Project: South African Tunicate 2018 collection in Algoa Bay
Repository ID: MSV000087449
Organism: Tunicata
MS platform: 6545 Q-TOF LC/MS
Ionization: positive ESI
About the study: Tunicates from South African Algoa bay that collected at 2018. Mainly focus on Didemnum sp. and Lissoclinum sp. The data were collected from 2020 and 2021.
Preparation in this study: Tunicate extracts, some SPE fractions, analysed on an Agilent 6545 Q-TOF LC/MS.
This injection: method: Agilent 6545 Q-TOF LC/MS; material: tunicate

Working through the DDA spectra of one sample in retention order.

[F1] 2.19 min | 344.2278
89.0597:100(C4H9O2+ (piece *CCOCCO)) 133.0858:71(C6H13O3+ (piece *CCOCCOCCO)) 327.2011:42(C14H31O8+ loss of NH3) 177.1120:18(C8H17O4+ (piece *CCOCCOCCOCCO)) 283.1747:4
221.1382:3 239.1488:3 87.0441:2
Best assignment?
C14H30O8, seen as [M+NH4]+; assigned to heptaethylene glycol, OCCOCCOCCOCCOCCOCCOCCO. Likely class: Organooxygen compounds.
Chance of each structure for C14H30O8 [M+NH4]+: heptaethylene glycol, OCCOCCOCCOCCOCCOCCOCCO (0.96) | none of these (0.04)

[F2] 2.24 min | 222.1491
222.1487:100(C13H20NO2+ precursor) 150.0912:26(C9H12NO+ loss of C4H8O) 108.0806:13(C7H10N+ loss of C6H10O2) 179.1064:6(C11H15O2+ loss of C2H5N) 122.0962:6(C8H12N+ loss of C5H8O2)
194.1537:5(C12H20NO+ loss of CO) 204.1381:5(C13H18NO+ loss of H2O) 99.0439:5(C5H7O2+ loss of C8H13N) 106.0650:4(C7H8N+ loss of C6H12O2) 205.1221:3(C13H17O2+ loss of NH3)
107.0854:3(C8H11+ loss of C5H9NO2) 79.0543:2(C6H7+ loss of C7H13NO2) 124.1119:2(C8H14N+ loss of C5H6O2) 80.0495:2(C5H6N+ loss of C8H14O2) 110.0963:2(C7H12N+ loss of C6H8O2)
133.0646:2(C9H9O+ loss of C4H11NO) 176.1430:1(C12H18N+ loss of CH2O2) 137.0959:1(C9H13O+ loss of C4H7NO) 105.0698:1(C8H9+ loss of C5H11NO2) 82.0651:1(C5H8N+ loss of C8H12O2)
177.1273:1(C12H17O+ loss of CH3NO) 132.0807:1(C9H10N+ loss of C4H10O2)
Best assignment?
Composition C13H20NO2+; not identified further.

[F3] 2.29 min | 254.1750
254.1748:100(C14H24NO3+ precursor) 218.1538:16(C14H20NO+ loss of 2 H2O) 236.1643:13(C14H22NO2+ loss of H2O) 114.0912:3(C6H12NO+ loss of C8H12O2) 96.0806:2(C6H10N+ loss of C8H14O3)
152.1069:2(C9H14NO+ loss of C5H10O2) 208.1695:1(C13H22NO+ loss of CH2O2) 194.1538:1(C12H20NO+ loss of C2H4O2) 105.0697:1(C8H9+ loss of C6H15NO3) 95.0853:1(C7H11+ loss of C7H13NO3)
140.1068:1(C8H14NO+ loss of C6H10O2) 190.1588:1(C13H20N+ loss of CH2O2 + H2O) 164.1070:1(C10H14NO+ loss of C4H10O2) 210.1853:1(C13H24NO+ loss of CO2) 176.1430:1(C12H18N+ loss of C2H6O3)
81.0699:1(C6H9+ loss of C8H15NO3) 133.1010:1 150.0910:1 236.1980:1 94.0651:1
122.0959:1 173.1323:1
What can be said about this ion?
Likely formula C14H23NO3 ([M+H]+, ion C14H24NO3+).

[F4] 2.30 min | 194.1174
194.1172:100(C11H16NO2+ precursor) 135.0439:48(C8H7O2+ loss of C3H9N) 107.0489:2(C7H7O+ loss of C4H9NO) 150.1277:2
Best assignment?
Composition C11H16NO2+; not identified further.

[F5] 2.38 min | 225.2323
225.2323:100(C14H29N2+ precursor) 154.1588:63(C10H20N+ loss of C4H9N) 205.0184:26 140.1433:23(C9H18N+ loss of C5H11N) 208.2059:12(C14H26N+ loss of NH3)
84.0807:11(C5H10N+ loss of C9H19N) 86.0965:10(C5H12N+ loss of C9H17N) 138.1276:9(C9H16N+ loss of C5H13N) 157.1698:9(C9H21N2+ loss of C5H8) 160.9855:4
165.0054:3 101.9492:3 133.0660:3 160.9710:3 85.9430:2
Annotation?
Likely formula C14H28N2 ([M+H]+, ion C14H29N2+).

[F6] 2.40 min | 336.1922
143.1177:100(C7H15N2O+ loss of C10H11NO3) 171.1124:39(C8H15N2O2+ loss of C9H11NO2) 166.0861:30(C9H12NO2+ loss of C8H14N2O2) 120.0807:27(C8H10N+) 237.1233:6(C12H17N2O3+ loss of C5H9NO)
114.0658:4 100.0755:3 202.0645:2 319.1765:2
Best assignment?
Likely formula C17H25N3O4 ([M+H]+, ion C17H26N3O4+).
Chance of each structure for C17H25N3O4 [M+H]+: Gly-Leu-Phe, CC(C)CC(NC(=O)CN)C(=O)NC(Cc1ccccc1)C(=O)O (0.20) | Leu-Gly-Phe, CC(C)CC(N)C(=O)NCC(=O)NC(Cc1ccccc1)C(=O)O (0.05) | Val-Ala-Phe, CC(NC(=O)C(N)C(C)C)C(=O)NC(Cc1ccccc1)C(=O)O (0.04) | none of these (0.71)

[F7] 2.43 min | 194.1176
194.1173:100(C11H16NO2+ precursor) 135.0439:47(C8H7O2+ loss of C3H9N) 123.0676:5(C7H9NO+•) 107.0489:3(C7H7O+ loss of C4H9NO) 94.0651:1
Identity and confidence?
Composition C11H16NO2+; not identified further.
Chance of each structure for C11H16NO2 [M]+: (4-carboxyphenyl)methyl-trimethylazanium, C[N+](C)(C)Cc1ccc(C(=O)O)cc1 (0.30) | none of these (0.70)

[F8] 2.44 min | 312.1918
312.1917:100(C15H26N3O4+ precursor) 280.1653:71(C14H22N3O3+ loss of CH4O) 152.0817:28(C7H10N3O+ loss of C8H16O3) 184.1081:20(C8H14N3O2+ loss of C7H12O2) 150.0663:17(C7H8N3O+ loss of C8H18O3)
248.1394:15(C13H18N3O2+ loss of C2H8O2) 220.1450:14(C12H18N3O+ loss of C3H8O3) 190.1338:13(C11H16N3+ loss of C4H10O4) 114.0659:12(C4H8N3O+ loss of C11H18O3) 114.0913:10(C6H12NO+ loss of C9H14N2O3)
202.1332:7(C12H16N3+ loss of C3H10O4) 164.1071:7(C10H14NO+ loss of C5H12N2O3) 288.9265:6 97.0649:6(C6H9O+) 252.1705:6(C13H22N3O2+ loss of C2H4O2)
294.1218:5 122.0713:5(C6H8N3+ loss of C9H18O4) 190.0974:5 89.0596:4 294.1794:4
262.1552:4(C14H20N3O2+ loss of CH6O2) 129.0912:4(C7H13O2+ loss of C8H13N3O2)
Identity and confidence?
Likely formula C15H25N3O4 ([M+H]+, ion C15H26N3O4+).
